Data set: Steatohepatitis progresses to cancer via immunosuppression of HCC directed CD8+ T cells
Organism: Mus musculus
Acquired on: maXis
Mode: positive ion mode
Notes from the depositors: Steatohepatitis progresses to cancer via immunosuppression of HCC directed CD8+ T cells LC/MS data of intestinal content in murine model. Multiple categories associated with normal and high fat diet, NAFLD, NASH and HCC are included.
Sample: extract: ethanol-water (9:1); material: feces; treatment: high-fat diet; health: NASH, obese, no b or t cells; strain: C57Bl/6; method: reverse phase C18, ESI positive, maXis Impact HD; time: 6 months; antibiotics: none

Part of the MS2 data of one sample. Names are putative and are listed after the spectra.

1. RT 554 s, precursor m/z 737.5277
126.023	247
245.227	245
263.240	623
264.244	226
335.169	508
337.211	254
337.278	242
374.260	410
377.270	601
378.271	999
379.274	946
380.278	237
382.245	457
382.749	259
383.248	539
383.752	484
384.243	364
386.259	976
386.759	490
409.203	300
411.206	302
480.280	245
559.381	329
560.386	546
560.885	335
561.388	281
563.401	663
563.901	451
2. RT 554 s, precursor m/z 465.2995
98.985	47	H4O4P+
99.080	25
127.016	64	C2H8O4P+
131.090	25
137.132	20
150.138	36
155.012	257	C3H8O5P+
183.044	679
184.046	31
201.058	77
265.257	40
275.198	25
288.186	23
339.291	999	C21H39O3+ loss of C2H7O4P
340.293	149
349.251	28
445.316	22
447.287	325	C23H44O6P+ loss of H2O
447.353	78
448.294	93
463.339	52
3. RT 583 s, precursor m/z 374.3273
81.070	94	C6H9+
83.085	101	C6H11+
95.086	162	C7H11+
97.101	82	C7H13+
109.103	66	C8H13+
111.117	72	C8H15+
112.029	213
121.102	154	C9H13+
131.002	103
135.119	143	C10H15+
149.014	118
163.150	48	C12H19+
165.170	53
223.052	129
244.156	157
247.245	221	C18H31+ loss of C3H13NO4
248.249	79
265.255	999	C18H33O+ loss of C3H11NO3
266.258	110
283.265	100	C18H35O2+ loss of C3H9NO2
321.214	54
339.223	308
339.290	709	C21H39O3+ loss of H2O + NH3
340.297	141
357.233	110
357.301	693	C21H41O4+ loss of NH3
358.308	117
372.348	51
4. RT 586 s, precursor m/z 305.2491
79.053	64
93.069	68	C7H9+
95.085	184	C7H11+
119.086	76	C9H11+ loss of C11H22O2
121.101	104	C9H13+ loss of C11H20O2
123.119	68	C9H15+ loss of C11H18O2
131.088	128	C10H11+ loss of C10H22O2
135.118	107	C10H15+ loss of C10H18O2
137.133	82	C10H17+ loss of C10H16O2
147.123	117
149.099	92
151.072	67
151.151	67
161.136	74
163.110	105
175.115	76
177.168	95
191.144	62	C13H19O+ loss of C7H14O
193.126	61
207.141	99	C13H19O2+ loss of C7H14
221.155	166	C14H21O2+ loss of C6H12
223.168	86
235.168	70
259.209	65	C18H27O+ loss of C2H6O
269.230	68	C20H29+ loss of 2 H2O
287.241	175	C20H31O+ loss of H2O
288.229	70
305.248	999
5. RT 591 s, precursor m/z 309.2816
83.052	104
83.084	157
95.086	399	C7H11+
111.117	286	C8H15+ loss of C12H22O2
127.151	122
129.092	204	C7H13O2+ loss of C13H24
133.103	254	C10H13+ loss of C10H24O2
135.117	138	C10H15+ loss of C10H22O2
137.095	110
143.107	157	C8H15O2+ loss of C12H22
147.121	119
149.132	132	C11H17+ loss of C9H20O2
157.121	126
161.129	185
162.138	104
163.155	145
165.133	104
175.150	119
179.180	135	C13H23+ loss of C7H14O2
197.153	119	C12H21O2+ loss of C8H16
213.189	104
220.916	122
221.230	163
245.230	399	C18H29+ loss of C2H8O2
246.231	179
263.236	999	C18H31O+ loss of C2H6O
264.239	220
309.284	481	C20H37O2+ precursor
6. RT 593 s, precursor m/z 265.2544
77.039	15	C6H5+ loss of C12H28O
81.070	31	C6H9+ loss of C12H24O
83.085	41	C6H11+ loss of C12H22O
85.066	20	C5H9O+ loss of C13H24
93.073	24
95.085	30	C7H11+ loss of C11H22O
97.069	29
107.082	17
109.100	26
111.080	30	C7H11O+ loss of C11H22
111.118	59	C8H15+ loss of C10H18O
121.100	90	C9H13+ loss of C9H20O
122.107	28
123.118	31	C9H15+ loss of C9H18O
125.095	15
135.118	40	C10H15+ loss of C8H18O
136.120	19
137.133	25	C10H17+ loss of C8H16O
140.099	15
149.135	64
151.148	58	C11H19+ loss of C7H14O
163.146	22
178.179	16
183.174	24	C12H23O+ loss of C6H10
213.190	18
247.245	143	C18H31+ loss of H2O
249.255	16
265.253	999	C18H33O+ precursor
7. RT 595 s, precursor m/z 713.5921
95.085	83	C7H11+
97.101	49	C7H13+
109.102	81	C8H13+
121.102	110	C9H13+
135.120	96
137.051	34
147.121	38
149.135	56
163.151	67
165.166	48	C12H21+
177.164	62	C13H21+
247.245	400	C18H31+
249.254	49
265.255	958	C18H33O+
266.260	239
267.254	45
283.265	186	C18H35O2+
305.248	42	C20H33O2+
321.214	38
339.292	785	C21H39O3+
340.293	186
357.302	999	C21H41O4+
358.304	169
359.265	53
376.780	55
380.282	63
424.358	35
539.412	43
8. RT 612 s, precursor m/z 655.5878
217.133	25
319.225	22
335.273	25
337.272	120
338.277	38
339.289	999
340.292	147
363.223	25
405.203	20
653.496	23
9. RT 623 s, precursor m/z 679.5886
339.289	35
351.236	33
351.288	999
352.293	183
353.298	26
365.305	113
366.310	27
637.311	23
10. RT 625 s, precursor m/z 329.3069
81.070	36	C6H9+
83.086	46	C6H11+
95.086	34	C7H11+
97.064	27	C6H9O+
97.100	42	C7H13+
107.085	42	C8H11+
109.102	43	C8H13+
111.082	28	C7H11O+
111.118	27	C8H15+
121.102	76	C9H13+
135.118	72	C10H15+ loss of C10H26O3
139.112	31	C9H15O+ loss of C11H26O2
143.108	28	C8H15O2+ loss of C12H26O
149.133	60	C11H17+ loss of C9H24O3
163.149	22	C12H19+ loss of C8H22O3
165.167	24
177.168	27
191.180	24
247.243	209	C18H31+ loss of C2H10O3
248.248	86
265.254	377	C18H33O+ loss of C2H8O2
266.258	64
267.267	20
311.296	999	C20H39O2+ loss of H2O
312.299	277
313.303	20
11. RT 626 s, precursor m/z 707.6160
351.288	226
352.294	33
363.286	133	C21H40NaO3+
364.292	46
365.304	999
366.307	219
367.309	21
379.283	55
704.512	22
705.334	34
705.429	21
705.467	28
705.523	42
12. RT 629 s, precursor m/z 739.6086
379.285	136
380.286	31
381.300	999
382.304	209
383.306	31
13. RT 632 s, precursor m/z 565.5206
81.069	59
95.085	61	C7H11+
97.064	76	C6H9O+
121.101	74	C9H13+
125.095	98
129.091	81	C7H13O2+
135.113	110
137.136	62
139.106	78
143.105	72
165.166	53	C12H21+
167.144	73	C11H19O+
195.173	70
247.241	195	C18H31+
248.246	56
265.254	999	C18H33O+
266.255	172
282.280	55
283.265	768	C18H35O2+
284.265	107
529.503	206	C36H65O2+ loss of 2 H2O
530.501	138
545.428	59
547.511	217	C36H67O3+ loss of H2O
562.418	106
562.875	54
563.373	79
563.416	161
14. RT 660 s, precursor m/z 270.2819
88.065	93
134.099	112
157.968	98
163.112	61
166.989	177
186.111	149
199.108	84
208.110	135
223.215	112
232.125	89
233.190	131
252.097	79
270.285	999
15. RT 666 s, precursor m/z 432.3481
93.060	57
95.088	59
97.069	70
120.082	715	C8H10N+
122.071	59
123.120	52
128.953	54
137.100	75
143.091	79
149.066	50
153.008	59
163.059	84
164.081	73
165.063	50
165.093	143	C10H13O2+
166.087	999	C9H12NO2+
178.147	66
183.210	59	C13H27+
206.033	50
213.102	59
229.043	50
239.068	52
364.315	86
377.212	61
416.255	54
426.924	79
429.312	52
432.351	164	C27H46NO3+ precursor
16. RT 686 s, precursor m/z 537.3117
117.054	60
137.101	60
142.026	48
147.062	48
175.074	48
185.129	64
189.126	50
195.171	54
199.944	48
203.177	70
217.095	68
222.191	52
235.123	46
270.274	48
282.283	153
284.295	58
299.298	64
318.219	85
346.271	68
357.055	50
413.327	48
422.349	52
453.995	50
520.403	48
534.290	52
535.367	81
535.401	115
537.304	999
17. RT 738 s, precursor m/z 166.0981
84.079	71
107.061	74	C6H7N2+ loss of C2H5NO
120.080	74
123.090	71
124.087	511	C6H10N3+ loss of C2H2O
148.091	118
166.099	999	C8H12N3O+ precursor
18. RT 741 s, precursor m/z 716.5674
85.058	30
142.943	72
164.919	40
184.076	73	C12H10NO+
232.908	31
252.269	255	C17H34N+
253.273	119
264.272	999	C18H34N+
265.249	48
265.274	205
282.281	104	C18H36NO+
283.285	32
347.726	32
405.200	30
506.500	83	C33H64NO2+
511.278	30
518.496	211	C34H64NO2+ loss of C6H14O7
519.491	57	C38H63+ loss of C2H15NO9
536.507	235	C34H66NO3+ loss of C6H12O6
537.514	66
555.501	32
678.464	35
698.556	369	C40H76NO8+ loss of H2O
699.315	40
699.561	111
713.559	37
714.448	42
714.501	31

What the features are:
1 (737.5277): Unassigned.
2 (465.2995): C23H46O7P+; most likely C23H45O7P as [M+H]+. No structure assigned. Likely class: Glycerophospholipids.
Possible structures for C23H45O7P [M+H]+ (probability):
- CCCCCCCCC=CCCCCCCCC(=O)OCC(O)COP(=O)(O)OCC (0.50)
- CCCCCCCCC=CCCCCCCCC(=O)OCC(O)COP(=O)(OC)OC (0.18)
- something else (0.32)
3 (374.3273): Lipid MG 18:1 (C21H40O4, [M+NH4]+); chains and positions are not fixed.
4 (305.2491): Ion formula C20H33O2+; adduct and structure open.
5 (309.2816): C20H37O2+; most likely C20H36O2 as [M+H]+. No structure assigned. Likely class: Fatty Acyls.
6 (265.2544): Ion formula C18H33O+; adduct and structure open. May be an in-source fragment.
7 (713.5921): Ion formula C42H81O8+; adduct and structure open. Likely class: Glycerolipids.
8 (655.5878): Ion formula C38H80NaO6+; adduct and structure open.
9 (679.5886): Ion formula C40H80NaO6+; adduct and structure open. Likely class: Fatty Acyls.
10 (329.3069): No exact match. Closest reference: Methyl 12-hydroxyoctadecanoate, CCCCCCC(O)CCCCCCCCCCC(=O)OC ([M+H]+ 315.2894), shifted by +14.0157 (+CH2). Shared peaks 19, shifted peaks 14. That gives C20H40O3 ([M+H]+). Suggests one more CH2 (methylated form or homolog). Treat the relationship as a lead only.
11 (707.6160): Ion formula C42H84NaO6+; adduct and structure open. Likely class: Fatty Acyls.
12 (739.6086): Ion formula C42H84NaO8+; adduct and structure open.
13 (565.5206): Ion formula C36H69O4+; adduct and structure open.
14 (270.2819): Unknown.
15 (432.3481): Ion formula C27H46NO3+; adduct and structure open.
16 (537.3117): No confident match or formula.
17 (166.0981): C8H12N3O+; most likely C8H11N3O as [M+H]+. No structure assigned.
18 (716.5674): C40H78NO9+; most likely C40H77NO9 as [M+H]+. No structure assigned. Likely class: Sphingolipids.
